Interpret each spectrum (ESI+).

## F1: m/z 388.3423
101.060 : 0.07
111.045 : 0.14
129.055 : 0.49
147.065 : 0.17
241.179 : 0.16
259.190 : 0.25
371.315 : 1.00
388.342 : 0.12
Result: Composition C22H46NO4+; not identified further. Class: Fatty Acyls. Confidence 1.00. Eluted at 3.4 min.
Peak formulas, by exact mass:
  101.060: C5H9O2+
  111.045: C6H7O2+
  129.055: C6H9O3+
  147.065: C6H11O4+
  259.190: C14H27O4+ (C8H19N lost)
  371.315: C22H43O4+ (NH3 lost)
  388.342: precursor

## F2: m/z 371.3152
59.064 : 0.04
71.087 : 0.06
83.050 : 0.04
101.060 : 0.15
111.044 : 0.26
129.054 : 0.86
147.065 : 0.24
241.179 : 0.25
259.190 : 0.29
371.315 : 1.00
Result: Composition C22H43O4+; not identified further. Class: Fatty Acyls. Confidence 1.00. Eluted at 3.4 min.
Peak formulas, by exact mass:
  83.050: C5H7O+
  101.060: C5H9O2+
  111.044: C6H7O2+
  129.054: C6H9O3+
  147.065: C6H11O4+
  241.179: C14H25O3+ (C8H18O lost)
  259.190: C14H27O4+ (C8H16 lost)
  371.315: precursor

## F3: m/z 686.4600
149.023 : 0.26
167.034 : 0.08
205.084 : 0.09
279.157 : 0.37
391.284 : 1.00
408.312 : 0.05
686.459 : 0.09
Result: Composition C40H64NO8+; not identified further. This ion alone may not settle the call. Confidence 0.91. Eluted at 3.6 min.
Peak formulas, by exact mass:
  149.023: C8H5O3+
  167.034: C8H7O4+
  279.157: C16H23O4+
  391.284: C24H39O4+
  408.312: C24H42NO4+
  686.459: precursor

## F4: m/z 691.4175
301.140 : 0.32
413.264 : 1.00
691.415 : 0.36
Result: Composition C40H60NaO8+; not identified further. Confidence 0.94. Eluted at 3.6 min.
Peak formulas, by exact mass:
  301.140: C16H22NaO4+
  413.264: C24H38NaO4+
  691.415: precursor

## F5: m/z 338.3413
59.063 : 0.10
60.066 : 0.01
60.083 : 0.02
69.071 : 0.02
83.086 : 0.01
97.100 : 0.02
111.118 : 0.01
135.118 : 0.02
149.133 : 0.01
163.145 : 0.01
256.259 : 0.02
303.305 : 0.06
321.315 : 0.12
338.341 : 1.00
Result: Composition C22H44NO+; not identified further. Class: Fatty Acyls. Confidence 0.99. Eluted at 4.3 min.
Peak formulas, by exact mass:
  83.086: C6H11+
  97.100: C7H13+
  149.133: C11H17+ (C11H27NO lost)
  303.305: C22H39+ (H2O + NH3 lost)
  321.315: C22H41O+ (NH3 lost)
  338.341: precursor

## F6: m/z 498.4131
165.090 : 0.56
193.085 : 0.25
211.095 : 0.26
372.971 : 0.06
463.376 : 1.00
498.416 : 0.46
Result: C29H56NO5+; most likely C29H52O5 as [M+NH4]+. No structure assigned. Confidence 0.98. Eluted at 5.4 min.
Peak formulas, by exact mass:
  165.090: C10H13O2+
  193.085: C11H13O3+
  211.095: C11H15O4+
  463.376: C29H51O4+ (H2O + NH3 lost)
  498.416: precursor

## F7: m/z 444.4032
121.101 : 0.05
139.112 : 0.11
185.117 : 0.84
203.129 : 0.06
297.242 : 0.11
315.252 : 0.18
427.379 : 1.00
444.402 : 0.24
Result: Composition C26H54NO4+; not identified further. Class: Fatty Acyls. Confidence 1.00. Eluted at 5.5 min.
Peak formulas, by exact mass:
  121.101: C9H13+
  139.112: C9H15O+
  185.117: C10H17O3+
  315.252: C18H35O4+ (C8H19N lost)
  427.379: C26H51O4+ (NH3 lost)
  444.402: precursor

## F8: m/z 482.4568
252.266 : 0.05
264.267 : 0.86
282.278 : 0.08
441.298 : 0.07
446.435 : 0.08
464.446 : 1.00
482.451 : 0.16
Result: Head-group and chain ions give ceramide: Cer 18:1;O2/12:0, C30H59NO3, [M+H]+. Double-bond positions are not determined. Eluted at 5.5 min.
Peak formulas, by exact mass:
  264.267: C18H34N+
  282.278: C18H36NO+
  446.435: C30H56NO+ (2 H2O lost)
  464.446: C30H58NO2+ (H2O lost)
  482.451: precursor

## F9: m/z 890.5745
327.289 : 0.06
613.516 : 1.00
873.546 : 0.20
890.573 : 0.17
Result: C46H85NO13P+; most likely C46H81O13P as [M+NH4]+. No structure assigned. Class: Glycerophospholipids. Confidence 0.99. Eluted at 5.7 min.
Peak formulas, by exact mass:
  327.289: C20H39O3+
  613.516: C40H69O4+
  873.546: C46H82O13P+ (NH3 lost)
  890.573: precursor

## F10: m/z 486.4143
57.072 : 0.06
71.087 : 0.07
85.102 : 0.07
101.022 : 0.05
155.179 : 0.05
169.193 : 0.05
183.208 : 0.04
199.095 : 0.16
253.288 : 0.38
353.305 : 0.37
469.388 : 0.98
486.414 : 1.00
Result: C28H56NO5+; most likely C28H52O5 as [M+NH4]+. No structure assigned. Confidence 0.97. Eluted at 5.8 min.
Peak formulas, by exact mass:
  85.102: C6H13+
  155.179: C11H23+
  199.095: C10H15O4+
  253.288: C18H37+
  353.305: C22H41O3+ (C6H15NO2 lost)
  469.388: C28H53O5+ (NH3 lost)
  486.414: precursor

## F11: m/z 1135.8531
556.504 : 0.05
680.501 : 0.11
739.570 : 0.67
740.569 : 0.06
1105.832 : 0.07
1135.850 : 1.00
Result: Not annotated. Eluted at 6.2 min.

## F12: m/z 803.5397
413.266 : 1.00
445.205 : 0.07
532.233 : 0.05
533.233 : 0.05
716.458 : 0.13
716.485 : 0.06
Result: Composition C48H76NaO8+; not identified further. Confidence 0.97. Eluted at 6.4 min.
Peak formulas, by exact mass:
  716.458: C43H65NaO7+•

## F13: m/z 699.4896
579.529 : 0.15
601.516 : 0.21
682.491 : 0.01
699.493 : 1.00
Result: C37H73NaO8P+; most likely C37H73O8P as [M+Na]+. No structure assigned. Class: Glycerophospholipids. Confidence 0.90. Eluted at 7.0 min.
Peak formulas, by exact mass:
  579.529: C35H72NaO4+ (C2HO4P lost)
  601.516: C37H70NaO4+ (H3PO4 lost)
  699.493: precursor

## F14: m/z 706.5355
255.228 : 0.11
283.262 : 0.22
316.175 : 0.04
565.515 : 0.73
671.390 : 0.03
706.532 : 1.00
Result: phosphatidylethanolamine; PE 33:0; C38H76NO8P; [M+H]+. Sum composition; the individual chains are not resolved. Eluted at 7.0 min.
Peak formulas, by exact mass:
  283.262: C18H35O2+
  565.515: C36H69O4+ (C2H8NO4P lost)
  706.532: precursor

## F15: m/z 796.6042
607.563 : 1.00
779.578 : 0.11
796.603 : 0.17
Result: phosphatidylglycerol (or its isomer BMP); PG 36:0; C42H83O10P; [M+NH4]+. Eluted at 7.1 min.
Peak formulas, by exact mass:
  607.563: C39H75O4+ (C3H12NO6P lost)
  779.578: C42H84O10P+ (NH3 lost)
  796.603: precursor

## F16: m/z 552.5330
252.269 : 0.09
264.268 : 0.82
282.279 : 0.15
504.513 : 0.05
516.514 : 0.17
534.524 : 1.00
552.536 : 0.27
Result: Fragments are those of a ceramide. Mass fits Cer 18:1;O2/17:0, C35H69NO3, as [M+H]+. Double-bond positions are not determined. Eluted at 7.1 min.
Peak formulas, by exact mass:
  252.269: C17H34N+
  264.268: C18H34N+
  282.279: C18H36NO+
  504.513: C34H66NO+ (CH4O2 lost)
  516.514: C35H66NO+ (2 H2O lost)
  534.524: C35H68NO2+ (H2O lost)
  552.536: precursor

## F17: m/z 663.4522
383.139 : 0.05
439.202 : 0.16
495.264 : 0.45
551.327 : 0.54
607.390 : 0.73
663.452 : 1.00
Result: [M+H]+, C42H63O4P, CC(C)(C)c1ccc(OP(=O)(Oc2ccc(C(C)(C)C)cc2C(C)(C)C)Oc2ccc(C(C)(C)C)cc2C(C)(C)C)c(C(C)(C)C)c1, Tris(2,4-di-tert-butylphenyl)phosphate [level 2] No standard was run, so an isomer is possible. (Organic acids and derivatives / Organic phosphoric acids and derivatives). Eluted at 7.6 min.
Peak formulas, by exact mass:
  383.139: C22H24O4P+
  439.202: C26H32O4P+
  495.264: C30H40O4P+ (C12H24 lost)
  551.327: C34H48O4P+ (C8H16 lost)
  607.390: C38H56O4P+ (C4H8 lost)
  663.452: precursor

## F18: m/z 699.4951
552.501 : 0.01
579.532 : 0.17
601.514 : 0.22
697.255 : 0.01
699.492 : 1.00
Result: C37H73NaO8P+; most likely C37H73O8P as [M+Na]+. No structure assigned. Class: Glycerophospholipids. Confidence 0.99. Eluted at 7.9 min.
Peak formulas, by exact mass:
  579.532: C35H72NaO4+ (C2HO4P lost)
  601.514: C37H70NaO4+ (H3PO4 lost)
  699.492: precursor

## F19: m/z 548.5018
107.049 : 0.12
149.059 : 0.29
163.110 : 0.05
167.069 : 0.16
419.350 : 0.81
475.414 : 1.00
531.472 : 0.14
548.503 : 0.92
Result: Composition C35H66NO3+; not identified further. Class: Fatty Acyls. Confidence 1.00. Eluted at 8.2 min.
Peak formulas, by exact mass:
  107.049: C7H7O+
  149.059: C9H9O2+
  419.350: C27H47O3+ (C8H19N lost)
  475.414: C31H55O3+ (C4H11N lost)
  548.503: precursor

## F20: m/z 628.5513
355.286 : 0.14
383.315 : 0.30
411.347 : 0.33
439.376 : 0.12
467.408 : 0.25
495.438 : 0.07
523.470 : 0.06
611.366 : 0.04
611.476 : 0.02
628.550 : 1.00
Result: [M+NH4]+ of TG 34:0, C37H70O6 (rule-based lipid annotation). Sum composition; the individual chains are not resolved. Eluted at 8.3 min.
Peak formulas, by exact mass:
  383.315: C23H43O4+
  411.347: C25H47O4+
  439.376: C27H51O4+ (C10H23NO2 lost)
  467.408: C29H55O4+ (C8H19NO2 lost)
  495.438: C31H59O4+ (C6H15NO2 lost)
  523.470: C33H63O4+ (C4H11NO2 lost)
  628.550: precursor

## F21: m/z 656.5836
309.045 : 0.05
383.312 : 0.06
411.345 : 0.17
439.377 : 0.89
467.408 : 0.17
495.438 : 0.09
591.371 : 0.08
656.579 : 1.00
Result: Level 3: TG 36:0 | C39H74O6 | [M+NH4]+. Eluted at 8.7 min.
Peak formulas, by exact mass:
  411.345: C25H47O4+
  439.377: C27H51O4+
  467.408: C29H55O4+ (C10H23NO2 lost)
  495.438: C31H59O4+ (C8H19NO2 lost)
  656.579: precursor

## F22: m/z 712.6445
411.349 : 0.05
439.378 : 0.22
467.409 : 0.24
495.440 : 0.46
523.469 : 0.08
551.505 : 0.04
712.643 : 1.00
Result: Lipid: TG 40:0 (C43H82O6, [M+NH4]+). Eluted at 9.5 min.
Peak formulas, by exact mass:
  439.378: C27H51O4+
  467.409: C29H55O4+
  495.440: C31H59O4+
  523.469: C33H63O4+ (C10H23NO2 lost)
  551.505: C35H67O4+ (C8H19NO2 lost)
  712.643: precursor

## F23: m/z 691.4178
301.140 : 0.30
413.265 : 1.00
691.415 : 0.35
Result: Composition C40H60NaO8+; not identified further. Confidence 0.94. Eluted at 9.5 min.
Peak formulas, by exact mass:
  301.140: C16H22NaO4+
  413.265: C24H38NaO4+
  691.415: precursor

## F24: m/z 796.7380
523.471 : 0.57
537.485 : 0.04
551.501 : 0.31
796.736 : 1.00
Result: triacylglycerol; TG 46:0; C49H94O6; [M+NH4]+. Eluted at 10.2 min.
Peak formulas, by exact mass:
  523.471: C33H63O4+
  537.485: C34H65O4+
  551.501: C35H67O4+
  796.736: precursor

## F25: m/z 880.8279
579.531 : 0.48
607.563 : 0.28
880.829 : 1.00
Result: C55H110NO6+; most likely C55H106O6 as [M+NH4]+. No structure assigned. Class: Glycerolipids. Confidence 1.00. Eluted at 10.9 min.
Peak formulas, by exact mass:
  579.531: C37H71O4+
  607.563: C39H75O4+
  880.829: precursor

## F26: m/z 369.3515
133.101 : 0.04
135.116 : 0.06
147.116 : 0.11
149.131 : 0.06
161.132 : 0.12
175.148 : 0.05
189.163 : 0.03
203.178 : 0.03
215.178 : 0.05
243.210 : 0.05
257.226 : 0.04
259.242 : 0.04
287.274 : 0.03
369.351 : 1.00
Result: Composition C27H45+; not identified further. Class: Steroids and steroid derivatives. Confidence 1.00. Eluted at 11.1 min.
Peak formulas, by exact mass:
  133.101: C10H13+
  135.116: C10H15+
  147.116: C11H15+
  149.131: C11H17+
  161.132: C12H17+
  175.148: C13H19+ (C14H26 lost)
  189.163: C14H21+ (C13H24 lost)
  215.178: C16H23+ (C11H22 lost)
  243.210: C18H27+ (C9H18 lost)
  257.226: C19H29+ (C8H16 lost)
  259.242: C19H31+ (C8H14 lost)
  287.274: C21H35+ (C6H10 lost)
  369.351: precursor

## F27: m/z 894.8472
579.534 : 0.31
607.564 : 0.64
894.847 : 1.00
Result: C56H112NO6+; most likely C56H108O6 as [M+NH4]+. No structure assigned. Class: Glycerolipids. Confidence 1.00. Eluted at 11.2 min.
Peak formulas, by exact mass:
  579.534: C37H71O4+
  607.564: C39H75O4+
  894.847: precursor

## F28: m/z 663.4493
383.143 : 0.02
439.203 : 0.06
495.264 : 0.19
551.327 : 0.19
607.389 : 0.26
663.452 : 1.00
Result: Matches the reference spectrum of Tris(2,4-di-tert-butylphenyl)phosphate. Formula C42H63O4P, ion [M+H]+, structure CC(C)(C)c1ccc(OP(=O)(Oc2ccc(C(C)(C)C)cc2C(C)(C)C)Oc2ccc(C(C)(C)C)cc2C(C)(C)C)c(C(C)(C)C)c1. Compound class: Organic acids and derivatives > Organic phosphoric acids and derivatives. Eluted at 11.9 min.
Peak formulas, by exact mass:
  439.203: C26H32O4P+
  495.264: C30H40O4P+ (C12H24 lost)
  551.327: C34H48O4P+ (C8H16 lost)
  607.389: C38H56O4P+ (C4H8 lost)
  663.452: precursor

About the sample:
Sample: method: positive mode QTOF lipidomics; run type: standard; material: lipid standard mixture
Data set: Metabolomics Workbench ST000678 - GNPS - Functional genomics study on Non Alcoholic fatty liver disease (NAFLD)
Keywords: Metabolomics Workbench, ST000678, MS analysis
